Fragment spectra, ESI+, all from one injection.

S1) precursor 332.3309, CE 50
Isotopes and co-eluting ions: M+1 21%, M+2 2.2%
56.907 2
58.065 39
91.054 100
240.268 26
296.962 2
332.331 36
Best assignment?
Ion formula C23H42N+; adduct and structure open. Likely class: Benzene and substituted derivatives. (p = 1.00). Retention 692 s.
Assigned peaks: 58.065: C3H8N+; 91.054: C7H7+; 240.268: C16H34N+ loss of C7H8; 332.331: C23H42N+ (precursor)

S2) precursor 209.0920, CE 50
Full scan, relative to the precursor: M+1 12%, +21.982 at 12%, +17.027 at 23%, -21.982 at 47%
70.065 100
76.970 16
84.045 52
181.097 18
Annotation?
Ion formula C10H13N2O3+; adduct and structure open. Likely class: Carboxylic acids and derivatives. (p = 1.00). Retention 692 s.
Ranked candidates: 1,7-diazatricyclo[7.3.0.03,7]dodecane-2,6,8-trione, O=C1C2CCC(=O)N2C(=O)C2CCCN12 as [M+H]+: 21%; Cyclo(Pro-Glu), O=C(O)CCC1NC(=O)C2CCCN2C1=O as [M+H-H2O]+: 10%; PyroGlu-Pro, O=C1CCC(C(=O)N2CCCC2C(=O)O)N1 as [M+H-H2O]+: 6%; something else: 63%
Assigned peaks: 70.065: C4H8N+ loss of C6H5NO3; 84.045: C4H6NO+ loss of C6H7NO2; 181.097: C9H13N2O2+ loss of CO

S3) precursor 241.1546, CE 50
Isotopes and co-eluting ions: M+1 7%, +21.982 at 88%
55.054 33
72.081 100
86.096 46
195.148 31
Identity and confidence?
Ion formula C12H21N2O3+; adduct and structure open. (p = 0.99). Retention 692 s.
Assigned peaks: 55.054: C4H7+ loss of C8H14N2O3; 72.081: C4H10N+ loss of C8H11NO3; 86.096: C5H12N+ loss of C7H9NO3

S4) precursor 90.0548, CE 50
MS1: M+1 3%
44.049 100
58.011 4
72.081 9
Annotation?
Ion formula C3H8NO2+; adduct and structure open. (p = 1.00). Retention 693 s.
Ranked candidates for C3H7NO2 [M+H]+: Alanine, CC(N)C(=O)O: 26%; beta-Alanine, NCCC(=O)O: 3%; Sarcosine, CNCC(=O)O: 3%; something else: 68%
Assigned peaks: 44.049: C2H6N+ loss of CH2O2

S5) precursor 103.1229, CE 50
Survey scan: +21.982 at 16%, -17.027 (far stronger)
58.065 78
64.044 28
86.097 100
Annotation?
Likely formula C5H14N2 ([M+H]+, ion C5H15N2+). Likely class: Organonitrogen compounds. (p = 0.96). Retention 693 s.
Ranked candidates for C5H14N2 [M+H]+: Dimethylaminopropylamine, CN(C)CCCN: 25%; N-Isopropylethylenediamine, CC(C)NCCN: 10%; 2-N'-ethylpropane-2,2-diamine, CCNC(C)(C)N: 7%; something else: 58%
Assigned peaks: 58.065: C3H8N+ loss of C2H7N; 86.097: C5H12N+ loss of NH3

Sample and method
Sample origin: Escherichia coli
MS platform: Thermo Orbitrap Exploris 240
Material: culture supernatant
Time: 4 h
Strain: clinical isolate
Dose: 4x MIC
Data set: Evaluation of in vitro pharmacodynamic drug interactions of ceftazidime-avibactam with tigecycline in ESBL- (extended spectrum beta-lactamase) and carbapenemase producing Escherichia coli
